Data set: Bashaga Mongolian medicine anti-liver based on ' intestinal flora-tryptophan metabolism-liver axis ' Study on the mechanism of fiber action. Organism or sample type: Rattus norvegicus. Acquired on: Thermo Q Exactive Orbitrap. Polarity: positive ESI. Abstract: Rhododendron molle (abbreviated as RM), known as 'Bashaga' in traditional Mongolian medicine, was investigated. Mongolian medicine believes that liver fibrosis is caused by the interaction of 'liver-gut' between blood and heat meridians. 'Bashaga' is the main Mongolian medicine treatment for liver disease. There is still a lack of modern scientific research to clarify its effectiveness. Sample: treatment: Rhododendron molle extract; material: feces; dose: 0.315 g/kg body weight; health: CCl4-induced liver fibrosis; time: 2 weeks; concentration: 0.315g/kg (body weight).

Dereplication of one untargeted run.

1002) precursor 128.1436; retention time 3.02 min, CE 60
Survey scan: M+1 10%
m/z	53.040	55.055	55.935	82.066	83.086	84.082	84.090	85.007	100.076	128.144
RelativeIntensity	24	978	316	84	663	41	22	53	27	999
ann	-	C4H7+	-	-	C6H11+	C5H10N+	-	-	-	C8H18N+ precursor
Annotation: The ion is C8H18N+. Class: Organonitrogen compounds. Confidence 1.00.

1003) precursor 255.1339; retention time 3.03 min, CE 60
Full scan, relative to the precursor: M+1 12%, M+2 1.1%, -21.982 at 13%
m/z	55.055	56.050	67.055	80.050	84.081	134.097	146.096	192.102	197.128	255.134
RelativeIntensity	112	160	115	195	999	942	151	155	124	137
ann	C4H7+	C3H6N+	C5H7+	C5H6N+	C5H10N+	C9H12N+	C10H12N+	C11H14NO2+	C10H17N2O2+	C12H19N2O4+ precursor
Annotation: Likely formula C12H18N2O4 ([M+H]+, ion C12H19N2O4+). Confidence 0.98.
Candidates for C12H18N2O4 [M+H]+, with the chance of each: 0.17 NC(CCCCn1cccc1C(=O)CO)C(=O)O (in silico) | 0.83 something else

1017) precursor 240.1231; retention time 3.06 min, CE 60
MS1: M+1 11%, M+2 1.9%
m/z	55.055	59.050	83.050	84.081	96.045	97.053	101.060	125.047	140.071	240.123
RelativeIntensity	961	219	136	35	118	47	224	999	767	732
ann	C4H7+	C3H7O+	C5H7O+	-	C5H6NO+	-	C5H9O2+	C6H7NO2+•	C7H10NO2+	C12H18NO4+ precursor
Annotation: The ion is C12H18NO4+. Confidence 0.98.
Candidates for C12H17NO4 [M+H]+, with the chance of each: 0.11 CCc1c(O)c(=O)ccn1CCCCC(=O)O (in silico) | 0.89 something else

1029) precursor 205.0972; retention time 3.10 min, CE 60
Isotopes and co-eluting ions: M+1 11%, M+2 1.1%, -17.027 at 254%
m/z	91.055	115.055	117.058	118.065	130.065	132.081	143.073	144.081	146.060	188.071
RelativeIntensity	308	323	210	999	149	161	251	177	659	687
ann	C7H7+	C9H7+	C8H7N+•	C8H8N+ (*c1c[nH]c2ccccc12)	C9H8N+ indolylmethyl (quinolinium)	C9H10N+ (*Cc1c[nH]c2ccccc12)	C10H9N+•	C10H10N+	C9H8NO+	C11H10NO2+
Annotation: Neutral formula C11H12N2O2 ([M+H]+); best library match Tryptophan, SMILES O=C(O)C(N)Cc1c[nH]c2ccccc12. Class: Organoheterocyclic compounds / Indoles and derivatives.

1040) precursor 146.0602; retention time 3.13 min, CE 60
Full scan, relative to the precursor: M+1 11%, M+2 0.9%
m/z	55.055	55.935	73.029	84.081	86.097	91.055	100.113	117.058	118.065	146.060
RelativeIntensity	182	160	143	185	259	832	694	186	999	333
ann	-	-	-	-	-	C7H7+	-	C8H7N+•	C8H8N+	C9H8NO+ precursor
Annotation: The ion is C9H8NO+. May be an in-source fragment. Confidence 0.94.

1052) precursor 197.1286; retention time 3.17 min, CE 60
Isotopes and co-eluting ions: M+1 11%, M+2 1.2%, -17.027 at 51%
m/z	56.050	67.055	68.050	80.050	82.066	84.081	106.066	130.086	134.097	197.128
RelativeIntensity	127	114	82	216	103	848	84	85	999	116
ann	C3H6N+	C5H7+	C4H6N+	C5H6N+	C5H8N+	C5H10N+	C7H8N+	C6H12NO2+	C9H12N+	C10H17N2O2+ precursor
Annotation: Likely formula C10H16N2O2 ([M+H]+, ion C10H17N2O2+). Class: Carboxylic acids and derivatives. Confidence 0.99.
Candidates for C10H16N2O2 [M+H]+, with the chance of each: 0.36 alpha-Amino-1H-pyrrole-1-hexanoic acid, NC(CCCCn1cccc1)C(=O)O | 0.08 C=CC#CNCCCCC(N)C(=O)O (in silico) | 0.56 something else

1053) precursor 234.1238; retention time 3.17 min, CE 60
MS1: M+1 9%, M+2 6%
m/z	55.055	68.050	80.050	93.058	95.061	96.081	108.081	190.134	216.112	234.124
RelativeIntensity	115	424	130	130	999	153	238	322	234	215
ann	C4H7+	C4H6N+	C5H6N+	C6H7N+•	C5H7N2+	C6H10N+	C7H10N+	C11H16N3+	-	C12H16N3O2+ precursor
Annotation: Likely formula C12H15N3O2 ([M+H]+, ion C12H16N3O2+). Confidence 0.92.
Candidates for C12H15N3O2 [M+H]+, with the chance of each: 0.30 Cc1ccc(C)n1C(Cc1cnc[nH]1)C(=O)O | 0.11 Cc1cc(C(=O)O)c(C)n1CCc1cnc[nH]1 | 0.59 something else

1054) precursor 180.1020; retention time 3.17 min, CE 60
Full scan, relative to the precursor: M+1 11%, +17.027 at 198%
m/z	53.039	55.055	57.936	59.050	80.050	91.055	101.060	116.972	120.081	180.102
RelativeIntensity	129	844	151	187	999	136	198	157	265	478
ann	C4H5+	C4H7+	-	C3H7O+	C5H6N+	C7H7+	C5H9O2+	-	C8H10N+	C10H14NO2+ precursor
Annotation: The ion is C10H14NO2+. Confidence 0.93.
Candidates for C10H14NO2 [M]+, with the chance of each: 0.30 carboxybutylpyridinium, O=C(O)CCCC[n+]1ccccc1 | 0.70 something else

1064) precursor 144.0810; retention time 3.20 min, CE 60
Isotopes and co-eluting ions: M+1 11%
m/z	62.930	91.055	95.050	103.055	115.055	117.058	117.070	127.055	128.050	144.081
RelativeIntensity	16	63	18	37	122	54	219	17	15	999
ann	-	C7H7+	-	C8H7+	C9H7+	C8H7N+•	C9H9+	C10H7+	C9H6N+	C10H10N+ precursor
Annotation: The ion is C10H10N+. Class: Indoles and derivatives. Confidence 1.00.

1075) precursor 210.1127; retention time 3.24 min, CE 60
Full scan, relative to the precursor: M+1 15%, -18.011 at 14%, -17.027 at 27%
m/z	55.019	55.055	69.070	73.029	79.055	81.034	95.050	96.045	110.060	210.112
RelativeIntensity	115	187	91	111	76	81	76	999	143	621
ann	C3H3O+	C4H7+	C5H9+	C3H5O2+	C6H7+	C5H5O+	C6H7O+	C5H6NO+	C6H8NO+	C11H16NO3+ precursor
Annotation: Best ion formula, uncertain: C11H16NO3+. Confidence 0.54.

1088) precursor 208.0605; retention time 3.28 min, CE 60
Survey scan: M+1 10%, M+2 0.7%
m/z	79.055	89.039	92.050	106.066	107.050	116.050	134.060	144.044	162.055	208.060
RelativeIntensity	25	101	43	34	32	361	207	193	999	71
ann	-	C7H5+	C6H6N+	-	-	C8H6N+	C8H8NO+	C9H6NO+	C9H8NO2+	C10H10NO4+ precursor
Annotation: Likely formula C10H9NO4 ([M+H]+, ion C10H10NO4+). Class: Indoles and derivatives. Confidence 0.99.
Candidates for C10H9NO4 [M+H]+, with the chance of each: 0.14 2-(7-hydroxy-2-oxo-1,3-dihydroindol-3-yl)acetic acid, O=C(O)CC1C(=O)Nc2c(O)cccc21 | 0.05 2-(6-hydroxy-2-oxo-1,3-dihydroindol-3-yl)acetic acid, O=C(O)CC1C(=O)Nc2cc(O)ccc21 | 0.03 2-(5-hydroxy-2-oxo-1,3-dihydroindol-3-yl)acetic acid, O=C(O)CC1C(=O)Nc2ccc(O)cc21 (in silico) | 0.78 something else

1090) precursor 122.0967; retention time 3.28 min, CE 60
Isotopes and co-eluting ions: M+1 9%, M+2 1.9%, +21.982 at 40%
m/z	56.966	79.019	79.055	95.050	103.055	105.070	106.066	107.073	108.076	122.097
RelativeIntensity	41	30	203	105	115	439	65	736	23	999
ann	-	-	C6H7+	-	-	C8H9+	C7H8N+	C7H9N+•	-	C8H12N+ precursor
Annotation: Likely formula C8H11N ([M+H]+, ion C8H12N+). Class: Benzene and substituted derivatives. Confidence 1.00.
Candidates for C8H11N [M+H]+, with the chance of each: 0.29 2,5-Xylidine, Cc1ccc(C)c(N)c1 | 0.11 2,3-Xylidine, Cc1cccc(N)c1C | 0.08 2,6-Xylidine, Cc1cccc(C)c1N | 0.06 3,5-Xylidine, Cc1cc(C)cc(N)c1 | 0.05 2,4-Dimethylaniline, Cc1ccc(N)c(C)c1 | 0.41 something else

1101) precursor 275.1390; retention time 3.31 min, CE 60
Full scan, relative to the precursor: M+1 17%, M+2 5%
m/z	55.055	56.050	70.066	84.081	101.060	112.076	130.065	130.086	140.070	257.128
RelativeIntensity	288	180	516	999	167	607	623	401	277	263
ann	C4H7+	C3H6N+	C4H8N+	C5H10N+	C5H9O2+	C6H10NO+	C9H8N+	C6H12NO2+	C7H10NO2+	-
Annotation: Likely formula C15H18N2O3 ([M+H]+, ion C15H19N2O3+). Class: Indoles and derivatives. Confidence 0.98.
Candidates for C15H18N2O3 [M+H]+, with the chance of each: 0.22 O=C(O)CCCCNCC(=O)c1c[nH]c2ccccc12 (in silico) | 0.78 something else

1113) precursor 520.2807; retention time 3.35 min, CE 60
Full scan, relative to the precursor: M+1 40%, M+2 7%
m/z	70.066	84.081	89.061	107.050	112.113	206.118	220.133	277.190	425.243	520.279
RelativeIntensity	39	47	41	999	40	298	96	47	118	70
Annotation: Unassigned.

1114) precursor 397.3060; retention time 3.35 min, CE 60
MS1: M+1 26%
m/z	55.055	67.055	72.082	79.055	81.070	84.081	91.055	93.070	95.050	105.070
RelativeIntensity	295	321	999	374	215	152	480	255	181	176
ann	C4H7+	C5H7+	C4H10N+	C6H7+	C6H9+	C5H10N+	C7H7+	C7H9+	C6H7O+	C8H9+
Annotation: Likely formula C22H40N2O4 ([M+H]+, ion C22H41N2O4+). Confidence 0.94.

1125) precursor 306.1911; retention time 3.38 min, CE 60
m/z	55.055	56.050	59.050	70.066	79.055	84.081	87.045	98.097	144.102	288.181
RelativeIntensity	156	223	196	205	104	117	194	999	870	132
ann	C4H7+	C3H6N+	C3H7O+	C4H8N+	C6H7+	C5H10N+	C4H7O2+	C6H12N+	C7H14NO2+	C14H26NO5+
Annotation: Likely formula C14H27NO6 ([M+H]+, ion C14H28NO6+). Class: Carboxylic acids and derivatives. Confidence 0.92.

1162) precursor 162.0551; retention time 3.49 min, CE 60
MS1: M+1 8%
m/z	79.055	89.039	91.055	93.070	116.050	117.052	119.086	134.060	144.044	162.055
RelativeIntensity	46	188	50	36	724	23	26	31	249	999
ann	C6H7+	C7H5+	C7H7+	-	C8H6N+	-	-	C8H8NO+	C9H6NO+	C9H8NO2+ precursor
Annotation: Likely formula C9H7NO2 ([M+H]+, ion C9H8NO2+). Confidence 0.97.

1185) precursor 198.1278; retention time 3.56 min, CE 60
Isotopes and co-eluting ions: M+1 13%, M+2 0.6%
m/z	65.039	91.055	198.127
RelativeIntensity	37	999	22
ann	-	C7H7+	C14H16N+ precursor
Annotation: The ion is C14H16N+. Class: Benzene and substituted derivatives. Confidence 1.00.

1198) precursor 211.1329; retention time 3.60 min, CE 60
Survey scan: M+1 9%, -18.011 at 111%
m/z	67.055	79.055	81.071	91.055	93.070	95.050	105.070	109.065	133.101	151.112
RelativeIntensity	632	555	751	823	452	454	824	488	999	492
ann	C5H7+	C6H7+	C6H9+	C7H7+	C7H9+	C6H7O+	C8H9+	C7H9O+	C10H13+	C10H15O+ (*C1CCC(=O)C1CC=CCC)
Annotation: Jasmonic acid, C12H18O3, [M+H]+, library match (level 2). SMILES CCC=CCC1C(=O)CCC1CC(=O)O. Compound class: Fatty Acyls.

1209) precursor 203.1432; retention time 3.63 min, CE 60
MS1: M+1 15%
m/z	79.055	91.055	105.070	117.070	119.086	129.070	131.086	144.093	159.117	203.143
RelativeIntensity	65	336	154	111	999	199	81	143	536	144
ann	C6H7+	C7H7+	C8H9+	C9H9+	C9H11+	C10H9+	C10H11+	C11H12+•	C12H15+	C14H19O+ precursor
Annotation: The ion is C14H19O+. Confidence 0.99.

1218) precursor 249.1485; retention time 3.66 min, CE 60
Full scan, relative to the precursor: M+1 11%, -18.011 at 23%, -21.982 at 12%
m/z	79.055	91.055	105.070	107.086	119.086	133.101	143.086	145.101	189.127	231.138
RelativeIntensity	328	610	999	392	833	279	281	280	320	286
ann	C6H7+	C7H7+	C8H9+	C8H11+	C9H11+	C10H13+	C11H11+	C11H13+	-	C15H19O2+
Annotation: The ion is C15H21O3+. Confidence 1.00.

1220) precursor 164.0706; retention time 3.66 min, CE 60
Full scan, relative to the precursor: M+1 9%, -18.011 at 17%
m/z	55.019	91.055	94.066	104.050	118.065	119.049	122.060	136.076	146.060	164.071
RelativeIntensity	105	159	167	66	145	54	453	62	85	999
ann	C3H3O+	C7H7+	C6H8N+	C7H6N+	C8H8N+	C8H7O+	C7H8NO+	C8H10NO+	C9H8NO+	C9H10NO2+ precursor
Annotation: Likely formula C9H9NO2 ([M+H]+, ion C9H10NO2+). Confidence 0.95.
Candidates for C9H9NO2 [M+H]+, with the chance of each: 0.25 O=C1CCc2cccc(O)c2N1 | 0.11 5-hydroxy-3,4-dihydro-2(1h)-quinolinone, O=C1CCc2c(O)cccc2N1 | 0.06 O=C1CCc2cc(O)ccc2N1 | 0.58 something else

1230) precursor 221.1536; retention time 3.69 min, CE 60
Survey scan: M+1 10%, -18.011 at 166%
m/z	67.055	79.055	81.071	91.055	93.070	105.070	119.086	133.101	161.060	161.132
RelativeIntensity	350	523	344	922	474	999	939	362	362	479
ann	C5H7+	C6H7+	C6H9+	C7H7+	C7H9+	C8H9+	C9H11+	C10H13+	-	C12H17+
Annotation: The ion is C14H21O2+. Confidence 1.00.

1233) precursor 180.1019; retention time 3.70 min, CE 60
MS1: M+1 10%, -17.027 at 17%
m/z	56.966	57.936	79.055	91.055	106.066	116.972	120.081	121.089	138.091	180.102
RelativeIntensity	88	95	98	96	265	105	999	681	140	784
ann	-	-	C6H7+	C7H7+	C7H8N+	-	C8H10N+	C8H11N+•	C8H12NO+	C10H14NO2+ precursor
Annotation: The ion is C10H14NO2+. Class: Pyridines and derivatives. Confidence 1.00.

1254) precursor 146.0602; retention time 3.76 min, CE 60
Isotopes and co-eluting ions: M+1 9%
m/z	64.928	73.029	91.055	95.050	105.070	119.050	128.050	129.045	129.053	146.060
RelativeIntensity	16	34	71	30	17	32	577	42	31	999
ann	-	-	C7H7+	-	-	C8H7O+	C9H6N+	-	-	C9H8NO+ precursor
Annotation: The ion is C9H8NO+. Class: Isoquinolines and derivatives. Confidence 1.00.

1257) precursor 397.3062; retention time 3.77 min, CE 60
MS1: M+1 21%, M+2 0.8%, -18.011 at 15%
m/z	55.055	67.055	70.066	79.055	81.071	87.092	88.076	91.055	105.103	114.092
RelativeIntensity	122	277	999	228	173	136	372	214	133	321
ann	C4H7+	C5H7+	C4H8N+	C6H7+	C6H9+	C4H11N2+	C4H10NO+	C7H7+	C4H13N2O+	C6H12NO+
Annotation: Best ion formula, uncertain: C22H41N2O4+. Confidence 0.69.

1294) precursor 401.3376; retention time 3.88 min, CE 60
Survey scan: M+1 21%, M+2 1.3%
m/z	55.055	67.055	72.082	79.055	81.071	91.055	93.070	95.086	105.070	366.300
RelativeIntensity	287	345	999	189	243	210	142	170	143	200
ann	C4H7+	C5H7+	C4H10N+	C6H7+	C6H9+	C7H7+	C7H9+	C7H11+	C8H9+	-
Annotation: Likely formula C22H44N2O4 ([M+H]+, ion C22H45N2O4+). Confidence 0.89.

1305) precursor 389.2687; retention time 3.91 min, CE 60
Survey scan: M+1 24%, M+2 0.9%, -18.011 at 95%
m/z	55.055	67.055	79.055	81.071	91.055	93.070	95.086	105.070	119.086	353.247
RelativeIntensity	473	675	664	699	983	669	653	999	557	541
ann	-	C5H7+	C6H7+	C6H9+	C7H7+	C7H9+	C7H11+	C8H9+	C9H11+	-
Annotation: Level 3: related to the [M+H-H2O]+ ion of Gitoxigenin, CC12CCC(O)CC1CCC1C2CCC2(C)C(C3=CC(=O)OC3)C(O)CC12O, with +CH4 (+16.0313 Da). (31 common, 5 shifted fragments) Ion formula C24H37O4+. The formula is firmer than the structure.

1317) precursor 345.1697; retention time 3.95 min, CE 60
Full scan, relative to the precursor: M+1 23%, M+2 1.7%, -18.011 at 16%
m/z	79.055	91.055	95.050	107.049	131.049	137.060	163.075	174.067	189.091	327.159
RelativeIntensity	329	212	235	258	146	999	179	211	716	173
ann	C6H7+	C7H7+	C6H7O+	C7H7O+	C9H7O+	C8H9O2+	C10H11O2+	C11H10O2+•	C12H13O2+	-
Annotation: The ion is C20H25O5+. Confidence 0.99.

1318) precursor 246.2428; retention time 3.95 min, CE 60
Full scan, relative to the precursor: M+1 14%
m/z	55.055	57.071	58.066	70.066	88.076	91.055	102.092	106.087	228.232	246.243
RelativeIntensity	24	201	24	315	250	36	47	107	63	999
ann	C4H7+	C4H9+	-	-	-	-	-	-	C14H30NO+	C14H32NO2+ precursor
Annotation: The ion is C14H32NO2+. Confidence 1.00.

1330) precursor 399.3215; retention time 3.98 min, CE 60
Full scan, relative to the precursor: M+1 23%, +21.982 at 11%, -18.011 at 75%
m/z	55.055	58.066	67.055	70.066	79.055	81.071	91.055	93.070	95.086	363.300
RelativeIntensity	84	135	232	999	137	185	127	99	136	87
ann	C4H7+	C3H8N+	C5H7+	C4H8N+	C6H7+	C6H9+	C7H7+	C7H9+	C7H11+	-
Annotation: Likely formula C22H42N2O4 ([M+H]+, ion C22H43N2O4+). Confidence 0.90.

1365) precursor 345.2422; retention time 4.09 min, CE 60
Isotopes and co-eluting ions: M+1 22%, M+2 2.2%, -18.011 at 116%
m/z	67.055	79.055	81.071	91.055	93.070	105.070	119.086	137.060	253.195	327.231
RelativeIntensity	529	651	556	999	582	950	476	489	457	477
ann	C5H7+	C6H7+	C6H9+	C7H7+	C7H9+	C8H9+	C9H11+	C8H9O2+	-	-
Annotation: The ion is C22H33O3+. Confidence 0.99.

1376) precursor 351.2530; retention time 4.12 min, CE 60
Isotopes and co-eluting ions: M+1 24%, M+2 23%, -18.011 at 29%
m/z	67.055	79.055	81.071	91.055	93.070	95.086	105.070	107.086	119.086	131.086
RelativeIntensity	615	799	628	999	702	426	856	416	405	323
ann	C5H7+	C6H7+	C6H9+	C7H7+	C7H9+	C7H11+	C8H9+	C8H11+	C9H11+	C10H11+
Annotation: Likely formula C21H34O4 ([M+H]+, ion C21H35O4+). Confidence 0.95.
Candidates for C21H34O4 [M+H]+, with the chance of each: 0.24 Tetrahydrocorticosterone, CC12CC(O)C3C(CCC4CC(O)CCC43C)C1CCC2C(=O)CO | 0.76 something else

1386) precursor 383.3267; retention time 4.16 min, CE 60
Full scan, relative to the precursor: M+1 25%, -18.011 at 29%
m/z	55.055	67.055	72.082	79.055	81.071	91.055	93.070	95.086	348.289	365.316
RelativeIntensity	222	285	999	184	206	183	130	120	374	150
ann	C4H7+	C5H7+	C4H10N+	C6H7+	C6H9+	C7H7+	C7H9+	C7H11+	-	-
Annotation: Likely formula C22H42N2O3 ([M+H]+, ion C22H43N2O3+). Confidence 0.95.

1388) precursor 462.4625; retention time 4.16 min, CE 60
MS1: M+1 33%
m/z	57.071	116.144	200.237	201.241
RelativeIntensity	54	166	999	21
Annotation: Not annotated.

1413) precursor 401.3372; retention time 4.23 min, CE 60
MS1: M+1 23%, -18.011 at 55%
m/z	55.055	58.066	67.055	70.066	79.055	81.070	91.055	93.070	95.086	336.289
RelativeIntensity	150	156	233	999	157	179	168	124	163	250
ann	C4H7+	C3H8N+	C5H7+	C4H8N+	C6H7+	C6H9+	C7H7+	C7H9+	C7H11+	-
Annotation: Best ion formula, uncertain: C22H45N2O4+. Confidence 0.69.

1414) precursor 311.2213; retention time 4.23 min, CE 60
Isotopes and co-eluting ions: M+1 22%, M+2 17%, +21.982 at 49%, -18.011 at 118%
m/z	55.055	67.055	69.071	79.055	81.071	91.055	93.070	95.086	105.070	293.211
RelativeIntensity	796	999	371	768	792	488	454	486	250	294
ann	C4H7+	C5H7+	C5H9+	C6H7+	C6H9+	C7H7+	C7H9+	C7H11+	C8H9+	-
Annotation: The ion is C18H31O4+. Confidence 1.00.
Candidates for C18H30O4 [M+H]+, with the chance of each: 0.24 Sterebin A, CC(=O)C=CC1C(C)(O)C(O)C(O)C2C(C)(C)CCCC21C | 0.76 something else

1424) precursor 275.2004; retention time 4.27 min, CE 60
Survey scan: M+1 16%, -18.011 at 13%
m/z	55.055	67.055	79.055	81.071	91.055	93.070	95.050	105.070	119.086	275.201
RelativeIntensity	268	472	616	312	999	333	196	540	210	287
ann	C4H7+	C5H7+	C6H7+	C6H9+	C7H7+	C7H9+	C6H7O+	C8H9+	C9H11+	C18H27O2+ precursor
Annotation: The ion is C18H27O2+. Class: Fatty Acyls. Confidence 1.00.
